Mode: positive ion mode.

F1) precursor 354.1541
m/z 273.1486 intensité 44
m/z 291.1231 intensité 46 C16H19O5+ (loss of CH5NO2)
m/z 301.1441 intensité 53
m/z 319.1180 intensité 88 C17H19O6+ (loss of H2O + NH3)
m/z 319.1546 intensité 86
m/z 322.1292 intensité 41 C16H20NO6+ (loss of CH4O)
m/z 336.1460 intensité 49 C17H22NO6+ (loss of H2O)
m/z 337.1284 intensité 100 C17H21O7+ (loss of NH3)
m/z 337.1653 intensité 68
m/z 354.1563 intensité 69 precursor
ID: The ion is C17H24NO7+. (p = 1.00). RT = 5.0 min

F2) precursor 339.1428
m/z 111.0808 intensité 55 C7H11O+
m/z 215.1069 intensité 30 C14H15O2+ (loss of C3H8O5)
m/z 261.1152 intensité 25
m/z 275.1286 intensité 27 C16H19O4+ (loss of CH2O2 + H2O)
m/z 293.1394 intensité 22 C16H21O5+ (loss of CH2O2)
m/z 303.1231 intensité 27 C17H19O5+ (loss of 2 H2O)
m/z 307.1265 intensité 24
m/z 321.1367 intensité 48
m/z 322.1326 intensité 32
m/z 339.1441 intensité 100 precursor
ID: Likely formula C17H22O7 ([M+H]+, ion C17H23O7+). (p = 0.92). RT = 5.0 min

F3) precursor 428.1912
m/z 287.1281 intensité 29 C17H19O4+ (loss of C3H11NO5)
m/z 315.1231 intensité 40 C18H19O5+ (loss of C2H11NO4)
m/z 329.1387 intensité 28 C19H21O5+ (loss of CH9NO4)
m/z 333.1335 intensité 35 C18H21O6+ (loss of C2H9NO3)
m/z 347.1495 intensité 47 C19H23O6+ (loss of CH7NO3)
m/z 361.1279 intensité 37 C19H21O7+ (loss of CH9NO2)
m/z 375.1437 intensité 64 C20H23O7+ (loss of 2 H2O + NH3)
m/z 379.1406 intensité 28 C19H23O8+ (loss of CH7NO)
m/z 393.1542 intensité 100 C20H25O8+ (loss of H2O + NH3)
m/z 411.1666 intensité 52 C20H27O9+ (loss of NH3)
ID: Likely formula C20H26O9 ([M+NH4]+, ion C20H30NO9+). (p = 0.99). RT = 5.0 min

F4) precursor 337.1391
m/z 217.0972 intensité 6 C12H13N2O2+ (loss of C4H8O4)
m/z 227.0824 intensité 6 C13H11N2O2+ (loss of C3H10O4)
m/z 241.0983 intensité 10 C14H13N2O2+ (loss of C2H8O4)
m/z 242.0812 intensité 4 C14H12NO3+ (loss of C2H9NO3)
m/z 245.0923 intensité 100 C13H13N2O3+ (loss of C3H8O3)
m/z 259.1089 intensité 14 C14H15N2O3+ (loss of C2H6O3)
m/z 277.1183 intensité 8 C14H17N2O4+ (loss of C2H4O2)
m/z 287.1026 intensité 20 C15H15N2O4+ (loss of CH6O2)
m/z 305.1134 intensité 23 C15H17N2O5+ (loss of CH4O)
m/z 337.1384 intensité 57 precursor
ID: The ion is C16H21N2O6+. (p = 0.94). RT = 5.1 min

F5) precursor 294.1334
m/z 87.0447 intensité 100 C4H7O2+
m/z 105.0550 intensité 45 C4H9O3+ (loss of C11H11NO2)
m/z 138.0913 intensité 10 C8H12NO+ (loss of C7H8O4)
m/z 150.0914 intensité 34 C9H12NO+ (loss of C6H8O4)
m/z 155.0703 intensité 31 C8H11O3+ (loss of C7H9NO2)
m/z 173.0810 intensité 37 C8H13O4+ (loss of C7H7NO)
m/z 191.0915 intensité 32 C8H15O5+ (loss of C7H5N)
m/z 258.1125 intensité 34 C15H16NO3+ (loss of 2 H2O)
m/z 276.1230 intensité 68 C15H18NO4+ (loss of H2O)
m/z 294.1335 intensité 98 precursor
ID: The ion is C15H20NO5+. (p = 1.00). RT = 5.1 min

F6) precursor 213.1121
m/z 85.0290 intensité 100 C4H5O2+ (loss of C7H12O2)
m/z 107.0860 intensité 23 C8H11+ (loss of C3H6O4)
m/z 111.0808 intensité 32 C7H11O+ (loss of C4H6O3)
m/z 135.0807 intensité 18 C9H11O+ (loss of C2H6O3)
m/z 137.0597 intensité 13 C8H9O2+ (loss of C3H8O2)
m/z 149.0962 intensité 43 C10H13O+ (loss of CH2O2 + H2O)
m/z 153.0910 intensité 32 C9H13O2+ (loss of C2H4O2)
m/z 167.1067 intensité 33 C10H15O2+ (loss of CH2O2)
m/z 195.1018 intensité 50 C11H15O3+ (loss of H2O)
m/z 213.1118 intensité 32 precursor
ID: The ion is C11H17O4+. (p = 1.00). RT = 5.1 min

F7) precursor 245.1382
m/z 81.0705 intensité 10 C6H9+ (loss of C6H12O5)
m/z 83.0862 intensité 22 C6H11+ (loss of C6H10O5)
m/z 97.1017 intensité 71 C7H13+ (loss of C5H8O5)
m/z 107.0860 intensité 22 C8H11+ (loss of C4H10O5)
m/z 125.0964 intensité 100 C8H13O+ (loss of C4H8O4)
m/z 135.0806 intensité 10 C9H11O+ (loss of C3H10O4)
m/z 171.1019 intensité 16 C9H15O3+ (loss of C3H6O2)
m/z 189.1123 intensité 78 C9H17O4+ (loss of C3H4O)
m/z 227.1280 intensité 36 C12H19O4+ (loss of H2O)
m/z 245.1384 intensité 79 precursor
ID: The ion is C12H21O5+. (p = 0.99). RT = 5.1 min

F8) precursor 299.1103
m/z 179.0703 intensité 12 C10H11O3+ (loss of C2H9NaO4)
m/z 193.0858 intensité 11 C11H13O3+ (loss of CH7NaO4)
m/z 195.0635 intensité 19 C8H12NaO4+ (loss of C4H8O3)
m/z 213.0735 intensité 29 C8H14NaO5+ (loss of C4H6O2)
m/z 221.0809 intensité 15 C12H13O4+ (loss of H7NaO3)
m/z 221.1168 intensité 10
m/z 235.1326 intensité 11
m/z 263.1276 intensité 10
m/z 264.1307 intensité 12
m/z 299.1100 intensité 100 precursor
ID: Likely formula C12H20O7 ([M+Na]+, ion C12H20NaO7+). (p = 0.90). RT = 5.1 min

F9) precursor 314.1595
m/z 191.1068 intensité 18 C12H15O2+ (loss of C3H9NO4)
m/z 205.1224 intensité 17 C13H17O2+ (loss of C2H7NO4)
m/z 215.1072 intensité 16 C14H15O2+ (loss of CH9NO4)
m/z 219.1018 intensité 21 C13H15O3+ (loss of C2H9NO3)
m/z 233.1171 intensité 45 C14H17O3+ (loss of CH7NO3)
m/z 251.1279 intensité 44 C14H19O4+ (loss of CH5NO2)
m/z 261.1125 intensité 47 C15H17O4+ (loss of 2 H2O + NH3)
m/z 279.1227 intensité 100 C15H19O5+ (loss of H2O + NH3)
m/z 297.1332 intensité 94 C15H21O6+ (loss of NH3)
m/z 314.1613 intensité 19 precursor
ID: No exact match. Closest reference: Ambrosic acid, C=C(C(=O)O)C1CC2(C)C(=O)CCC23OC1CC3C ([M+NH4]+ 282.1700), shifted by +31.9898 (+O2). Likely C15H20O6, observed as [M+NH4]+. The formula is firmer than the structure. RT = 5.2 min

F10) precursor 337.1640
m/z 171.1163 intensité 37 C13H15+ (loss of C5H10O6)
m/z 245.1526 intensité 38
m/z 255.1377 intensité 56 C17H19O2+ (loss of CH6O4)
m/z 273.1487 intensité 85 C17H21O3+ (loss of CH2O2 + H2O)
m/z 291.1293 intensité 38
m/z 291.1601 intensité 40 C17H23O4+ (loss of CH2O2)
m/z 301.1439 intensité 78 C18H21O4+ (loss of 2 H2O)
m/z 319.1187 intensité 57
m/z 319.1549 intensité 100 C18H23O5+ (loss of H2O)
m/z 337.1645 intensité 85 precursor
ID: Likely formula C18H24O6 ([M+H]+, ion C18H25O6+). (p = 0.92). RT = 5.3 min

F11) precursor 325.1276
m/z 173.0959 intensité 27 C12H13O+ (loss of C4H8O6)
m/z 201.0908 intensité 34 C13H13O2+ (loss of C3H8O5)
m/z 219.1003 intensité 41
m/z 243.1383 intensité 30
m/z 247.0955 intensité 45
m/z 279.1235 intensité 33 C15H19O5+ (loss of CH2O2)
m/z 289.1436 intensité 32
m/z 307.1185 intensité 52 C16H19O6+ (loss of H2O)
m/z 307.1555 intensité 41
m/z 325.1273 intensité 100 precursor
ID: The ion is C16H21O7+. (p = 1.00). RT = 5.3 min

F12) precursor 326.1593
m/z 141.0909 intensité 50 C8H13O2+ (loss of C8H11NO4)
m/z 217.1223 intensité 23 C14H17O2+ (loss of C2H7NO4)
m/z 245.1173 intensité 36 C15H17O3+ (loss of CH7NO3)
m/z 263.1277 intensité 42 C15H19O4+ (loss of CH5NO2)
m/z 273.1121 intensité 26 C16H17O4+ (loss of 2 H2O + NH3)
m/z 291.1227 intensité 77 C16H19O5+ (loss of H2O + NH3)
m/z 294.0979 intensité 21
m/z 294.1339 intensité 17 C15H20NO5+ (loss of CH4O)
m/z 309.1332 intensité 100 C16H21O6+ (loss of NH3)
m/z 326.1606 intensité 34 precursor
ID: The ion is C16H24NO6+. (p = 1.00). RT = 5.3 min

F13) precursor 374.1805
m/z 233.1171 intensité 42 C14H17O3+ (loss of C3H11NO5)
m/z 261.1124 intensité 52 C15H17O4+ (loss of C2H11NO4)
m/z 279.1230 intensité 62 C15H19O5+ (loss of C2H9NO3)
m/z 293.1385 intensité 62 C16H21O5+ (loss of CH7NO3)
m/z 307.1176 intensité 56 C16H19O6+ (loss of CH9NO2)
m/z 311.1491 intensité 41 C16H23O6+ (loss of CH5NO2)
m/z 321.1331 intensité 49 C17H21O6+ (loss of 2 H2O + NH3)
m/z 325.1284 intensité 56 C16H21O7+ (loss of CH7NO)
m/z 339.1433 intensité 100 C17H23O7+ (loss of H2O + NH3)
m/z 357.1539 intensité 40 C17H25O8+ (loss of NH3)
ID: Likely formula C17H24O8 ([M+NH4]+, ion C17H28NO8+). (p = 0.98). RT = 5.4 min

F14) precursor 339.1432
m/z 215.1071 intensité 30 C14H15O2+ (loss of C3H8O5)
m/z 233.1162 intensité 25
m/z 261.1129 intensité 26 C15H17O4+ (loss of C2H6O3)
m/z 275.1281 intensité 35 C16H19O4+ (loss of CH2O2 + H2O)
m/z 275.1639 intensité 26
m/z 293.1373 intensité 25
m/z 303.1229 intensité 35 C17H19O5+ (loss of 2 H2O)
m/z 321.1341 intensité 43 C17H21O6+ (loss of H2O)
m/z 321.1693 intensité 26
m/z 339.1424 intensité 100 precursor
ID: The ion is C17H23O7+. (p = 0.98) Possibly an in-source product of F13. RT = 5.4 min

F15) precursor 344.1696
m/z 231.1018 intensité 34 C14H15O3+ (loss of C2H11NO4)
m/z 249.1120 intensité 46 C14H17O4+ (loss of C2H9NO3)
m/z 263.1279 intensité 47 C15H19O4+ (loss of CH7NO3)
m/z 267.1227 intensité 28 C14H19O5+ (loss of C2H7NO2)
m/z 277.1070 intensité 39 C15H17O5+ (loss of CH9NO2)
m/z 281.1376 intensité 56 C15H21O5+ (loss of CH5NO2)
m/z 291.1229 intensité 48 C16H19O5+ (loss of 2 H2O + NH3)
m/z 295.1174 intensité 39 C15H19O6+ (loss of CH7NO)
m/z 309.1331 intensité 100 C16H21O6+ (loss of H2O + NH3)
m/z 327.1427 intensité 62
ID: Likely formula C16H22O7 ([M+NH4]+, ion C16H26NO7+). (p = 0.98). RT = 5.5 min

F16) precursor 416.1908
m/z 275.1281 intensité 42 C16H19O4+ (loss of C3H11NO5)
m/z 303.1227 intensité 53 C17H19O5+ (loss of C2H11NO4)
m/z 317.1381 intensité 44 C18H21O5+ (loss of CH9NO4)
m/z 321.1333 intensité 47 C17H21O6+ (loss of C2H9NO3)
m/z 335.1489 intensité 60 C18H23O6+ (loss of CH7NO3)
m/z 349.1281 intensité 62 C18H21O7+ (loss of CH9NO2)
m/z 363.1437 intensité 82 C19H23O7+ (loss of 2 H2O + NH3)
m/z 367.1388 intensité 61 C18H23O8+ (loss of CH7NO)
m/z 381.1542 intensité 100 C19H25O8+ (loss of H2O + NH3)
m/z 399.1646 intensité 48 C19H27O9+ (loss of NH3)
ID: Likely formula C19H26O9 ([M+NH4]+, ion C19H30NO9+). (p = 0.96). RT = 5.5 min

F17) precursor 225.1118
m/z 93.0703 intensité 6 C7H9+ (loss of C5H8O4)
m/z 119.0857 intensité 6 C9H11+ (loss of C3H6O4)
m/z 123.0442 intensité 14 C7H7O2+ (loss of C5H10O2)
m/z 123.0806 intensité 6 C8H11O+ (loss of C4H6O3)
m/z 161.0960 intensité 16 C11H13O+ (loss of CH2O2 + H2O)
m/z 165.0909 intensité 6 C10H13O2+ (loss of C2H4O2)
m/z 179.1066 intensité 32 C11H15O2+ (loss of CH2O2)
m/z 197.1173 intensité 9 C11H17O3+ (loss of CO)
m/z 207.1016 intensité 31 C12H15O3+ (loss of H2O)
m/z 225.1119 intensité 100 precursor
ID: Likely formula C12H16O4 ([M+H]+, ion C12H17O4+). (p = 0.89). RT = 5.5 min

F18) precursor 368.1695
m/z 287.1277 intensité 43 C17H19O4+ (loss of CH7NO3)
m/z 287.1641 intensité 20
m/z 305.1385 intensité 51 C17H21O5+ (loss of CH5NO2)
m/z 315.1226 intensité 29 C18H19O5+ (loss of 2 H2O + NH3)
m/z 315.1591 intensité 26
m/z 333.1331 intensité 90 C18H21O6+ (loss of H2O + NH3)
m/z 333.1702 intensité 33
m/z 351.1437 intensité 100 C18H23O7+ (loss of NH3)
m/z 351.1808 intensité 27
m/z 368.1736 intensité 25 precursor
ID: Likely formula C18H22O7 ([M+NH4]+, ion C18H26NO7+). (p = 0.96). RT = 5.5 min

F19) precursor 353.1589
m/z 229.1223 intensité 49 C15H17O2+ (loss of C3H8O5)
m/z 271.1327 intensité 42 C17H19O3+ (loss of CH6O4)
m/z 275.1281 intensité 45 C16H19O4+ (loss of C2H6O3)
m/z 289.1434 intensité 61 C17H21O4+ (loss of CH2O2 + H2O)
m/z 307.1541 intensité 45 C17H23O5+ (loss of CH2O2)
m/z 317.1381 intensité 48 C18H21O5+ (loss of 2 H2O)
m/z 318.1388 intensité 38
m/z 335.1495 intensité 79 C18H23O6+ (loss of H2O)
m/z 336.1480 intensité 56
m/z 353.1602 intensité 100 precursor
ID: Likely formula C18H24O7 ([M+H]+, ion C18H25O7+). (p = 0.90). RT = 5.5 min

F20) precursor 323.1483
m/z 171.1166 intensité 26 C13H15+ (loss of C4H8O6)
m/z 199.1114 intensité 26 C14H15O+ (loss of C3H8O5)
m/z 217.1217 intensité 42 C14H17O2+ (loss of C3H6O4)
m/z 241.1224 intensité 25 C16H17O2+ (loss of CH6O4)
m/z 245.1162 intensité 35
m/z 259.1332 intensité 59 C16H19O3+ (loss of CH2O2 + H2O)
m/z 277.1437 intensité 43 C16H21O4+ (loss of CH2O2)
m/z 287.1279 intensité 37 C17H19O4+ (loss of 2 H2O)
m/z 305.1385 intensité 76 C17H21O5+ (loss of H2O)
m/z 323.1493 intensité 100 precursor
ID: The ion is C17H23O6+. (p = 1.00). RT = 5.5 min

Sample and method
Source given for the study: environmental samples
Acquired on: Q Exactive
Setting: surface seawater, pier
Method: acidic mobile phase
Material: seawater dissolved organic matter
Project: 2D-DOM I
Tags: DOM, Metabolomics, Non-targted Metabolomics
